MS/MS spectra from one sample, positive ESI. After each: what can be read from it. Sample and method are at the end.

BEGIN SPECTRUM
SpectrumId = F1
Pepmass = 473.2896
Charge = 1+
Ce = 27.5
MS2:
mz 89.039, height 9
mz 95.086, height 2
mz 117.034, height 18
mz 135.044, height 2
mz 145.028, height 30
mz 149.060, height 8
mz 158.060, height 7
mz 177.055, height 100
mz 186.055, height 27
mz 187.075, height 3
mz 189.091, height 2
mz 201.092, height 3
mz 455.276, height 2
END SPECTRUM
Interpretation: The ion is C28H41O6+. (p = 0.99).
Peaks:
89.039: C7H5+
117.034: C8H5O+
145.028: C9H5O2+
149.060: C9H9O2+
177.055: C10H9O3+

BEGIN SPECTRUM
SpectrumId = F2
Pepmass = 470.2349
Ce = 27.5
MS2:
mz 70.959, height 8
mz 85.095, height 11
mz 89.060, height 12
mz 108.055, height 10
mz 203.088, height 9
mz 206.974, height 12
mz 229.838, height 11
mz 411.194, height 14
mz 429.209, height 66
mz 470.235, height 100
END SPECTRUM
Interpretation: No confident match or formula.

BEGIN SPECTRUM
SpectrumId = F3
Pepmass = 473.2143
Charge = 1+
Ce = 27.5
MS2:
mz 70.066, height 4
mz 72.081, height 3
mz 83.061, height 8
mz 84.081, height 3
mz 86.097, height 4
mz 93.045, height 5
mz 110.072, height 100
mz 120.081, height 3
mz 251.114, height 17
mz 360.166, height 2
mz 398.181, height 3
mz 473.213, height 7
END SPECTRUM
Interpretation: The ion is C22H29N6O6+. (p = 0.90).
Peaks:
70.066: C4H8N+
83.061: C4H7N2+
93.045: C5H5N2+
110.072: C5H8N3+
251.114: C11H15N4O3+
473.213: C22H29N6O6+ precursor

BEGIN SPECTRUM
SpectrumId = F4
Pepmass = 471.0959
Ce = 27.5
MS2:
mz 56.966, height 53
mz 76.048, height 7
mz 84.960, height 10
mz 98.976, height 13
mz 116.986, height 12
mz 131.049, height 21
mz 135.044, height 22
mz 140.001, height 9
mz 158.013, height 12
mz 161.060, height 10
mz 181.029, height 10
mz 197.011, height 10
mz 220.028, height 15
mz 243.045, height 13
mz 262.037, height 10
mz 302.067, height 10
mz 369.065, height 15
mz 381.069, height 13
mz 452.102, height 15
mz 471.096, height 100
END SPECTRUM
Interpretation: Unassigned.

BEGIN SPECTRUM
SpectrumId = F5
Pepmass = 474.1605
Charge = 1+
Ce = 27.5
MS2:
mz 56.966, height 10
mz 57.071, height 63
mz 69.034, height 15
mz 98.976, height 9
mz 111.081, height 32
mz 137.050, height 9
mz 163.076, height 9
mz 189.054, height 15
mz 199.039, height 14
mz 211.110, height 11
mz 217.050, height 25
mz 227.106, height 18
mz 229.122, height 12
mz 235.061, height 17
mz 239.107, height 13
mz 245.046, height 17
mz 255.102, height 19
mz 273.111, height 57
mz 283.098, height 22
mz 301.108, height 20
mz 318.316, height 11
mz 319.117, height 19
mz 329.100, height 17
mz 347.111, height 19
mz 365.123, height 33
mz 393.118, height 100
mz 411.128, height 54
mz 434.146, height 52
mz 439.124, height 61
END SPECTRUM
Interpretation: C20H28NO12+; most likely C20H24O12 as [M+NH4]+. No structure assigned. (p = 0.97).
Peaks:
57.071: C4H9+
69.034: C4H5O+
111.081: C7H11O+
163.076: C10H11O2+
189.054: C11H9O3+
199.039: C12H7O3+
217.050: C12H9O4+
229.122: C15H17O2+
235.061: C12H11O5+
239.107: C16H15O2+
255.102: C16H15O3+
283.098: C17H15O4+
301.108: C17H17O5+
319.117: C17H19O6+
365.123: C18H21O8+
393.118: C19H21O9+ (CH7NO3 lost)
411.128: C19H23O10+ (CH5NO2 lost)
439.124: C20H23O11+ (H2O + NH3 lost)

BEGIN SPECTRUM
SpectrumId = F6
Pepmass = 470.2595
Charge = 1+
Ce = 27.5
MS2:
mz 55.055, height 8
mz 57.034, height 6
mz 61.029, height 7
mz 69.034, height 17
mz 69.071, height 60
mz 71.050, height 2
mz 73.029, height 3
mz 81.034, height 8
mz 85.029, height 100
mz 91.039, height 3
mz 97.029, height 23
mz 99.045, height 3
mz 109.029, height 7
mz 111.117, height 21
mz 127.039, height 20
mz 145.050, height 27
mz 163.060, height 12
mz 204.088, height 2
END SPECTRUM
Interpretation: C20H40NO11+; most likely C20H36O11 as [M+NH4]+. No structure assigned. Likely class: Fatty Acyls. (p = 0.99).
Peaks:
55.055: C4H7+
57.034: C3H5O+
61.029: C2H5O2+
69.034: C4H5O+
69.071: C5H9+
81.034: C5H5O+
85.029: C4H5O2+
97.029: C5H5O2+
109.029: C6H5O2+
111.117: C8H15+
127.039: C6H7O3+
145.050: C6H9O4+
163.060: C6H11O5+

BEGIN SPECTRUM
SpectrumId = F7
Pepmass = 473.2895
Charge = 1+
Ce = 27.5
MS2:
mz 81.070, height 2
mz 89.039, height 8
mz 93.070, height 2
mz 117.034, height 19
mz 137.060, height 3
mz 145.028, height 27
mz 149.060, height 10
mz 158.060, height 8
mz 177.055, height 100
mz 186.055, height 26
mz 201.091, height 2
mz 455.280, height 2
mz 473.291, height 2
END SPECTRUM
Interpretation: The ion is C28H41O6+. (p = 0.99).
Peaks:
89.039: C7H5+
117.034: C8H5O+
145.028: C9H5O2+
149.060: C9H9O2+
177.055: C10H9O3+
473.291: C28H41O6+ precursor

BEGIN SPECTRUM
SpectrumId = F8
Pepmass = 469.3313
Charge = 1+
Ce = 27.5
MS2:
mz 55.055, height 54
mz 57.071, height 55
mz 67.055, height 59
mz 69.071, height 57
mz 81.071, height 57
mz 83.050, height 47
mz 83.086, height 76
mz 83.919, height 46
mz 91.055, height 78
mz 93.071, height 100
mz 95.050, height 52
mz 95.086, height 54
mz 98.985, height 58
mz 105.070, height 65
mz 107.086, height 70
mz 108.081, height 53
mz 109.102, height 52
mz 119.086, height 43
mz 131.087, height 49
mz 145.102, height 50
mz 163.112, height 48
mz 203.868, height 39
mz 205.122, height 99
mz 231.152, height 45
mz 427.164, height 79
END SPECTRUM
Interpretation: The ion is C30H45O4+. (p = 0.98).
Peaks:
55.055: C4H7+
57.071: C4H9+
67.055: C5H7+
69.071: C5H9+
81.071: C6H9+
83.050: C5H7O+
83.086: C6H11+
91.055: C7H7+
93.071: C7H9+
95.050: C6H7O+
95.086: C7H11+
105.070: C8H9+
107.086: C8H11+
109.102: C8H13+
119.086: C9H11+
131.087: C10H11+
145.102: C11H13+
163.112: C11H15O+
205.122: C13H17O2+

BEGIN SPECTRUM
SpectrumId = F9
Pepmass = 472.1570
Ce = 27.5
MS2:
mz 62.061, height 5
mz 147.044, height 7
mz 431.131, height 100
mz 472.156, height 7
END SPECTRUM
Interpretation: No annotation.

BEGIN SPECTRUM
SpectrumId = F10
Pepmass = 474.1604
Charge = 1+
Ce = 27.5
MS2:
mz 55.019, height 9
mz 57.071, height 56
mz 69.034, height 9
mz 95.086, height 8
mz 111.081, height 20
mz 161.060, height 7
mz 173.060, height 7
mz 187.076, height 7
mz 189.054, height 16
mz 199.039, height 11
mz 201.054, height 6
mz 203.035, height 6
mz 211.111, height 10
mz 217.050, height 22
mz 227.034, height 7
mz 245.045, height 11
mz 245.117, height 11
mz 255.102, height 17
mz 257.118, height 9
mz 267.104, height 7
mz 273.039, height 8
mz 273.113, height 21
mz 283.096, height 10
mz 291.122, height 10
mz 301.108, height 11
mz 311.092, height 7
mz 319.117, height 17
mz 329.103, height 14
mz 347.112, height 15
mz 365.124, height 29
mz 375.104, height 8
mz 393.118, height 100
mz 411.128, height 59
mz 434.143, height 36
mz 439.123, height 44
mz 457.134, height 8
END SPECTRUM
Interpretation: C20H28NO12+; most likely C20H24O12 as [M+NH4]+. No structure assigned. (p = 0.95).
Peaks:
55.019: C3H3O+
57.071: C4H9+
69.034: C4H5O+
95.086: C7H11+
111.081: C7H11O+
161.060: C10H9O2+
173.060: C11H9O2+
187.076: C12H11O2+
189.054: C11H9O3+
199.039: C12H7O3+
201.054: C12H9O3+
211.111: C15H15O+
217.050: C12H9O4+
227.034: C13H7O4+
245.045: C13H9O5+
245.117: C15H17O3+
255.102: C16H15O3+
257.118: C16H17O3+
273.113: C16H17O4+
291.122: C16H19O5+
301.108: C17H17O5+
311.092: C18H15O5+
329.103: C18H17O6+
347.112: C18H19O7+
365.124: C18H21O8+
393.118: C19H21O9+ (CH7NO3 lost)
411.128: C19H23O10+ (CH5NO2 lost)
434.143: C18H26O12+•
439.123: C20H23O11+ (H2O + NH3 lost)
457.134: C20H25O12+ (NH3 lost)

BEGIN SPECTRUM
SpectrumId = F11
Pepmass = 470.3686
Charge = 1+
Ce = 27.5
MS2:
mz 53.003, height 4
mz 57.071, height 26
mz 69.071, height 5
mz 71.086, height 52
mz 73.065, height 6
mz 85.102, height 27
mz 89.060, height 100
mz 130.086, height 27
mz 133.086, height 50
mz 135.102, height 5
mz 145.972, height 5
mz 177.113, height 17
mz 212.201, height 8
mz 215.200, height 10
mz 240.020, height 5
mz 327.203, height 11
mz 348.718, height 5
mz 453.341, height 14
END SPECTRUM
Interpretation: The ion is C23H52NO8+. Likely class: Organooxygen compounds. (p = 0.98).
Peaks:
53.003: C3HO+
57.071: C4H9+
69.071: C5H9+
71.086: C5H11+
73.065: C4H9O+
85.102: C6H13+
89.060: C4H9O2+
133.086: C6H13O3+
135.102: C6H15O3+
177.113: C8H17O4+
212.201: C13H26NO+
215.200: C13H27O2+

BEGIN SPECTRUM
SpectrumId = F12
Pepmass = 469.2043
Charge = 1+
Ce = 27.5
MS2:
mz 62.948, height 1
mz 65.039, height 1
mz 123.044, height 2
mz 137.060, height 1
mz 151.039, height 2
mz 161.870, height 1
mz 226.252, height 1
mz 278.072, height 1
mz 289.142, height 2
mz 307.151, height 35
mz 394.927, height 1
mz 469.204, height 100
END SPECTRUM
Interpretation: The ion is C21H34NaO10+. (p = 0.97).
Peaks:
123.044: C7H7O2+
137.060: C8H9O2+
151.039: C8H7O3+
289.142: C15H22NaO4+
307.151: C15H24NaO5+
469.204: C21H34NaO10+ precursor
Possible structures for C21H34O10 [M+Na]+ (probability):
CC(=CCC(COC1OC(CO)C(O)C(O)C1O)C(C)C(=O)O)CC1CC(C)C(=O)O1: 28%
none of these: 72%

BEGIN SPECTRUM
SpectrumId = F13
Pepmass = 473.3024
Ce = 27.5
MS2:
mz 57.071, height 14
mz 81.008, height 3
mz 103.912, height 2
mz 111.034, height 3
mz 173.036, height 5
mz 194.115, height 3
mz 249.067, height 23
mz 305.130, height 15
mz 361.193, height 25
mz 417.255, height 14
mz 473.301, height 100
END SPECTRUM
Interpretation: No annotation.

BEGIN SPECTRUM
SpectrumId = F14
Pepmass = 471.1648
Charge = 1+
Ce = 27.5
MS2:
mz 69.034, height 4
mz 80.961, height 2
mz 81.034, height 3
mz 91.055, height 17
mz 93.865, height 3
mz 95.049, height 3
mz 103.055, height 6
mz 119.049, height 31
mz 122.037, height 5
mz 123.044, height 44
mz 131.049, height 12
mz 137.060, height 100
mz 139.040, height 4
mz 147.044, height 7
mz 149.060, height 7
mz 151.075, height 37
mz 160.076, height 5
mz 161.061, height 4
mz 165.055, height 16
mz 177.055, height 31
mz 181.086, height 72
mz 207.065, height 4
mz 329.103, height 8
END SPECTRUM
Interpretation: Tentative composition C25H27O9+. (p = 0.71).
Peaks:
91.055: C7H7+
103.055: C8H7+
119.049: C8H7O+
123.044: C7H7O2+
131.049: C9H7O+
137.060: C8H9O2+
139.040: C7H7O3+
147.044: C9H7O2+
149.060: C9H9O2+
151.075: C9H11O2+
165.055: C9H9O3+
177.055: C10H9O3+
181.086: C10H13O3+
207.065: C11H11O4+
329.103: C18H17O6+

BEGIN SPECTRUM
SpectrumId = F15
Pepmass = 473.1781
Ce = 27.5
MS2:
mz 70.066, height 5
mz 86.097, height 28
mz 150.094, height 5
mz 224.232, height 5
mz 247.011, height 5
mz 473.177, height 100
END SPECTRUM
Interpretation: Unassigned.

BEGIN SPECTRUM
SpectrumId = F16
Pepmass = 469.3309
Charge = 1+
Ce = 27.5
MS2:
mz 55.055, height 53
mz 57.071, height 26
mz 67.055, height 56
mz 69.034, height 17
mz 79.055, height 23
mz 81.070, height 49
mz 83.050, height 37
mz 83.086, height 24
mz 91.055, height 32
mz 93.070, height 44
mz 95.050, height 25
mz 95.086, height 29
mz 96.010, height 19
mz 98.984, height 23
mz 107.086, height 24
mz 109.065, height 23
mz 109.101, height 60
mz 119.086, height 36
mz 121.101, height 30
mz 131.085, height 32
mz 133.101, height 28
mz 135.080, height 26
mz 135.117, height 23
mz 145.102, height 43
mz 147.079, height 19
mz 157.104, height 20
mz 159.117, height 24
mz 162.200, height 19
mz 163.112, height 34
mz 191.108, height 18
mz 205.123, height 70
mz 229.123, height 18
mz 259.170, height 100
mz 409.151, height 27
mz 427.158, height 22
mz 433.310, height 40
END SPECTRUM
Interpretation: The ion is C30H45O4+. (p = 0.97).
Peaks:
55.055: C4H7+
57.071: C4H9+
67.055: C5H7+
69.034: C4H5O+
79.055: C6H7+
81.070: C6H9+
83.050: C5H7O+
83.086: C6H11+
91.055: C7H7+
93.070: C7H9+
95.050: C6H7O+
95.086: C7H11+
107.086: C8H11+
109.065: C7H9O+
109.101: C8H13+
119.086: C9H11+
121.101: C9H13+
131.085: C10H11+
133.101: C10H13+
135.080: C9H11O+
135.117: C10H15+
145.102: C11H13+
159.117: C12H15+
163.112: C11H15O+
191.108: C12H15O2+
205.123: C13H17O2+
229.123: C15H17O2+
259.170: C17H23O2+
433.310: C30H41O2+ (2 H2O lost)

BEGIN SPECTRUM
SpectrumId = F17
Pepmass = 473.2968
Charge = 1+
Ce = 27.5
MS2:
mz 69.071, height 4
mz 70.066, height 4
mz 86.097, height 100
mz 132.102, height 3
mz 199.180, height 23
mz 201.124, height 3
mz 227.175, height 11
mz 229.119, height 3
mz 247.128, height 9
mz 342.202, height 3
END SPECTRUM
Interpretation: The ion is C22H41N4O7+. (p = 0.99).
Peaks:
69.071: C5H9+
70.066: C4H8N+
86.097: C5H12N+
199.180: C11H23N2O+
227.175: C12H23N2O2+
247.128: C10H19N2O5+

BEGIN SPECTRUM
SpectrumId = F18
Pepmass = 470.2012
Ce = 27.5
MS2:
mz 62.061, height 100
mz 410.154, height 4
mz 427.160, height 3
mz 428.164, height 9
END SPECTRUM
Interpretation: No confident match or formula.

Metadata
Species named by the depositors: Ginkgo biloba
MS platform: Q Exactive
Study: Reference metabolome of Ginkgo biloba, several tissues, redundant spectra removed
